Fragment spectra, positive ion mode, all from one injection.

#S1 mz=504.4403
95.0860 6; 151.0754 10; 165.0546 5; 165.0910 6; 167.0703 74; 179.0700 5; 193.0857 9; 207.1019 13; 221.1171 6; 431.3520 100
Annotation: Best ion formula, uncertain: C32H58NO3+. Estimated probability 0.61. Observed at 540 s.
Fragment ions: m/z 95.0860 C7H11+; m/z 151.0754 C9H11O2+; m/z 165.0546 C9H9O3+; m/z 165.0910 C10H13O2+; m/z 167.0703 C9H11O3+; m/z 179.0700 C10H11O3+; m/z 193.0857 C11H13O3+; m/z 207.1019 C12H15O3+; m/z 221.1171 C13H17O3+; m/z 431.3520 C28H47O3+ (loss of C4H11N)

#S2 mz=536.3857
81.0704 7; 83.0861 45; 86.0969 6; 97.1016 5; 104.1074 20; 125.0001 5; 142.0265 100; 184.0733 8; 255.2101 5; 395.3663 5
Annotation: Likely formula C31H54NO4P ([M+H]+, ion C31H55NO4P+). Estimated probability 0.93. Observed at 423 s.
Ranked candidates for C31H54NO4P [M+H]+: CCC(C=CC(C)C1CCC2C3CC=C4CC(OP(=O)(O)OCCN)CCC4(C)C3CCC12C)C(C)C (in silico): 0.22; something else: 0.78
Fragment ions: m/z 81.0704 C6H9+; m/z 83.0861 C6H11+; m/z 86.0969 C5H12N+; m/z 97.1016 C7H13+; m/z 104.1074 C5H14NO+; m/z 125.0001 C2H6O4P+; m/z 142.0265 C2H9NO4P+; m/z 184.0733 C5H15NO4P+

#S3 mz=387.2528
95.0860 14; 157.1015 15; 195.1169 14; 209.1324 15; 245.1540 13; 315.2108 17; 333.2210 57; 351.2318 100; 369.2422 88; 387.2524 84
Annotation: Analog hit: Dehydrocholic acid | CC(CCC(=O)O)C1CCC2C3C(=O)CC4CC(=O)CCC4(C)C3CC(=O)C12C | [M+H]+ | delta -15.9949 | -O. Formula C24H34O4, [M+H]+. The link is tentative. Observed at 278 s.
Fragment ions: m/z 95.0860 C7H11+; m/z 157.1015 C12H13+; m/z 195.1169 C15H15+; m/z 209.1324 C16H17+; m/z 315.2108 C24H27+ (loss of H8O4); m/z 333.2210 C24H29O+ (loss of 3 H2O); m/z 351.2318 C24H31O2+ (loss of 2 H2O); m/z 369.2422 C24H33O3+ (loss of H2O); m/z 387.2524 C24H35O4+ precursor

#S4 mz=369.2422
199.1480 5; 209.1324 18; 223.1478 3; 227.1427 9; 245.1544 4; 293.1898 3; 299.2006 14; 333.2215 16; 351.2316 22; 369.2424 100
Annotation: Composition C24H33O3+; not identified further. Likely class: Steroids and steroid derivatives. Possibly formed in the source. Estimated probability 1.00. Observed at 306 s.
Fragment ions: m/z 199.1480 C15H19+; m/z 209.1324 C16H17+; m/z 223.1478 C17H19+; m/z 227.1427 C16H19O+; m/z 245.1544 C16H21O2+; m/z 293.1898 C21H25O+ (loss of C3H8O2); m/z 299.2006 C20H27O2+ (loss of C4H6O); m/z 333.2215 C24H29O+ (loss of 2 H2O); m/z 351.2316 C24H31O2+ (loss of H2O); m/z 369.2424 C24H33O3+ precursor

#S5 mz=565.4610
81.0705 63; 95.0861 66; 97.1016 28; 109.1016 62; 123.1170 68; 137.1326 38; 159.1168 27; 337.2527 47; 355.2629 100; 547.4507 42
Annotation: Best ion formula, uncertain: C38H61O3+. Estimated probability 0.85. Observed at 479 s.
Fragment ions: m/z 81.0705 C6H9+; m/z 95.0861 C7H11+; m/z 97.1016 C7H13+; m/z 109.1016 C8H13+; m/z 123.1170 C9H15+; m/z 137.1326 C10H17+; m/z 159.1168 C12H15+; m/z 337.2527 C24H33O+; m/z 355.2629 C24H35O2+; m/z 547.4507 C38H59O2+ (loss of H2O)

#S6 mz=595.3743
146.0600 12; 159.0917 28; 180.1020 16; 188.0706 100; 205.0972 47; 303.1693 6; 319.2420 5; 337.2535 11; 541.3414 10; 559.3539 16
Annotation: Likely formula C35H50N2O6 ([M+H]+, ion C35H51N2O6+). Likely class: Steroids and steroid derivatives. Estimated probability 0.98. Observed at 302 s.
Fragment ions: m/z 146.0600 C9H8NO+; m/z 159.0917 C10H11N2+; m/z 180.1020 C10H14NO2+; m/z 188.0706 C11H10NO2+; m/z 205.0972 C11H13N2O2+; m/z 319.2420 C24H31+; m/z 337.2535 C24H33O+; m/z 559.3539 C35H47N2O4+ (loss of 2 H2O)

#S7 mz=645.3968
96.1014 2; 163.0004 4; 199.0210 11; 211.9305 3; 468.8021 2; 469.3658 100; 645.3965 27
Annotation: Composition C35H58NaO9+; not identified further. Estimated probability 0.98. Observed at 422 s.
Fragment ions: m/z 163.0004 C6H4NaO4+; m/z 199.0210 C6H8NaO6+; m/z 469.3658 C29H50NaO3+; m/z 645.3965 C35H58NaO9+ precursor

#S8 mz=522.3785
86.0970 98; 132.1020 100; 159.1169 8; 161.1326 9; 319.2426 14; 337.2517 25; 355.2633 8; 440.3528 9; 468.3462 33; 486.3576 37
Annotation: Likely formula C30H51NO6 ([M+H]+, ion C30H52NO6+). Likely class: Steroids and steroid derivatives. Estimated probability 0.94. Observed at 301 s.
Ranked candidates for C30H51NO6 [M+H]+: CC(C)CC(NC(=O)CCC(C)C1CCC2C3C(O)C(O)C4CC(O)CCC4(C)C3CCC12C)C(=O)O (in silico): 0.20; Ile/Leu-gMCA, CCC(C)C(NC(=O)CCC(C)C1CCC2C3C(O)C(O)C4CC(O)CCC4(C)C3CCC12C)C(=O)O (in silico): 0.03; something else: 0.77
Fragment ions: m/z 86.0970 C5H12N+; m/z 132.1020 C6H14NO2+; m/z 159.1169 C12H15+; m/z 161.1326 C12H17+; m/z 440.3528 C29H46NO2+ (loss of CH6O4); m/z 468.3462 C27H48O6+•; m/z 486.3576 C30H48NO4+ (loss of 2 H2O)

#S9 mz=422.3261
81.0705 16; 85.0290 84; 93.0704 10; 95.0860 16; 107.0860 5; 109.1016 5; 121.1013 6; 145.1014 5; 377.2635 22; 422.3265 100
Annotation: Composition C25H44NO4+; not identified further. Likely class: Fatty Acyls. Estimated probability 1.00. Observed at 325 s.
Fragment ions: m/z 81.0705 C6H9+; m/z 85.0290 C4H5O2+; m/z 93.0704 C7H9+; m/z 95.0860 C7H11+; m/z 107.0860 C8H11+; m/z 109.1016 C8H13+; m/z 121.1013 C9H13+; m/z 145.1014 C11H13+; m/z 422.3265 C25H44NO4+ precursor

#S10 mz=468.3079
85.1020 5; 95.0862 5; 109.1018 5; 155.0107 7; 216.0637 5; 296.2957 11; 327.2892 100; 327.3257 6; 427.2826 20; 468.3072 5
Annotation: Composition C27H43NNaO4+; not identified further. Another ion of the same compound would help confirm this. Estimated probability 0.92. Observed at 372 s.
Fragment ions: m/z 85.1020 C6H13+; m/z 95.0862 C7H11+; m/z 109.1018 C8H13+; m/z 216.0637 C10H11NNaO3+; m/z 296.2957 C19H38NO+; m/z 327.2892 C20H39O3+; m/z 427.2826 C25H40NaO4+ (loss of C2H3N); m/z 468.3072 C27H43NNaO4+ precursor

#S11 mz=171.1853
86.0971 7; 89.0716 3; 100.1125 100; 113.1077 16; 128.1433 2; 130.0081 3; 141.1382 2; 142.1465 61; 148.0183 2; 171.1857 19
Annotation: Likely formula C10H22N2 ([M+H]+, ion C10H23N2+). Estimated probability 0.87. Observed at 279 s.
Fragment ions: m/z 86.0971 C5H12N+ (loss of C5H11N); m/z 100.1125 C6H14N+ (loss of C4H9N); m/z 113.1077 C6H13N2+ (loss of C4H10); m/z 171.1857 C10H23N2+ precursor

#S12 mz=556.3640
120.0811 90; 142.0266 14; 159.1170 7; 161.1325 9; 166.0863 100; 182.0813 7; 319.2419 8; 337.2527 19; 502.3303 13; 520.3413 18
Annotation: Likely formula C33H49NO6 ([M+H]+, ion C33H50NO6+). Likely class: Steroids and steroid derivatives. Estimated probability 0.95. Observed at 304 s.
Ranked candidates for C33H49NO6 [M+H]+: Tyr-HDCA, CC(CCC(=O)NC(Cc1ccc(O)cc1)C(=O)O)C1CCC2C3CC(O)C4CC(O)CCC4(C)C3CCC12C (in silico): 0.18; Tyr-DCA, CC(CCC(=O)NC(Cc1ccc(O)cc1)C(=O)O)C1CCC2C3CCC4CC(O)CCC4(C)C3CC(O)C12C: 0.03; something else: 0.79
Fragment ions: m/z 120.0811 C8H10N+; m/z 142.0266 C6H6O4+•; m/z 159.1170 C12H15+; m/z 161.1325 C12H17+; m/z 166.0863 C9H12NO2+; m/z 182.0813 C9H12NO3+; m/z 319.2419 C24H31+; m/z 337.2527 C24H33O+; m/z 502.3303 C30H46O6+•; m/z 520.3413 C33H46NO4+ (loss of 2 H2O)

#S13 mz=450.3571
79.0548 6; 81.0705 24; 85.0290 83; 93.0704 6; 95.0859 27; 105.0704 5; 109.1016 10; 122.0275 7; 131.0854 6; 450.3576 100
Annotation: Composition C27H48NO4+; not identified further. Likely class: Fatty Acyls. Estimated probability 1.00. Observed at 342 s.
Fragment ions: m/z 79.0548 C6H7+; m/z 81.0705 C6H9+; m/z 85.0290 C4H5O2+; m/z 93.0704 C7H9+; m/z 95.0859 C7H11+; m/z 105.0704 C8H9+; m/z 109.1016 C8H13+; m/z 131.0854 C10H11+; m/z 450.3576 C27H48NO4+ precursor

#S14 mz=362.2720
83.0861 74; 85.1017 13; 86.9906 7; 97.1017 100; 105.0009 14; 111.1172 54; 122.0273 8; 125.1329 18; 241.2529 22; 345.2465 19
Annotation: Composition C19H40NO3S+; not identified further. Likely class: Carboxylic acids and derivatives. Estimated probability 0.91. Observed at 333 s.
Fragment ions: m/z 83.0861 C6H11+; m/z 85.1017 C6H13+; m/z 86.9906 C3H3OS+; m/z 97.1017 C7H13+; m/z 105.0009 C3H5O2S+; m/z 111.1172 C8H15+; m/z 122.0273 C3H8NO2S+; m/z 125.1329 C9H17+; m/z 241.2529 C16H33O+; m/z 345.2465 C19H37O3S+ (loss of NH3)

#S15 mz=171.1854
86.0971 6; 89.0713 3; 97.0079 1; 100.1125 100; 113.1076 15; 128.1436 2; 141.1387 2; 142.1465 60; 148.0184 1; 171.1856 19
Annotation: Likely formula C10H22N2 ([M+H]+, ion C10H23N2+). Estimated probability 0.87. Observed at 326 s.
Ranked candidates for C10H22N2 [M+H]+: N,N,N',N'-tetraethylethene-1,2-diamine, CCN(C=CN(CC)CC)CC: 0.13; something else: 0.87
Fragment ions: m/z 86.0971 C5H12N+ (loss of C5H11N); m/z 100.1125 C6H14N+ (loss of C4H9N); m/z 113.1076 C6H13N2+ (loss of C4H10); m/z 171.1856 C10H23N2+ precursor

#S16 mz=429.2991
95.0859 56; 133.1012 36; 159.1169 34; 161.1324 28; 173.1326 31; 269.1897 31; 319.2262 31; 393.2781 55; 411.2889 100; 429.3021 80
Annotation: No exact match. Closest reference: 3-Dehydrocholic acid, CC(CCC(=O)O)C1CCC2C3C(O)CC4CC(=O)CCC4(C)C3CC(O)C12C ([M+H-2H2O]+ 371.2581), shifted by +58.0419 (+C3H6O). Ion formula C27H41O4+. The formula is firmer than the structure. Observed at 309 s.
Fragment ions: m/z 95.0859 C7H11+; m/z 133.1012 C10H13+; m/z 159.1169 C12H15+; m/z 161.1324 C12H17+; m/z 173.1326 C13H17+; m/z 269.1897 C19H25O+; m/z 319.2262 C20H31O3+; m/z 393.2781 C27H37O2+ (loss of 2 H2O); m/z 411.2889 C27H39O3+ (loss of H2O); m/z 429.3021 C27H41O4+ precursor

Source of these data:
Organism: Mus musculus
Mass spectrometer: Q Exactive
Preparation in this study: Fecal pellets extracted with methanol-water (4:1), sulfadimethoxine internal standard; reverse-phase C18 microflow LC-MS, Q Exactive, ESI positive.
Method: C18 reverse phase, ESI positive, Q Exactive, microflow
Health: healthy
Treatment: iron-deficient diet
Extract: methanol-water (4:1)
Material: feces
Time: day 96
Diet phase: returned to normal diet
Study: 09182020 Mouse diet study microflow
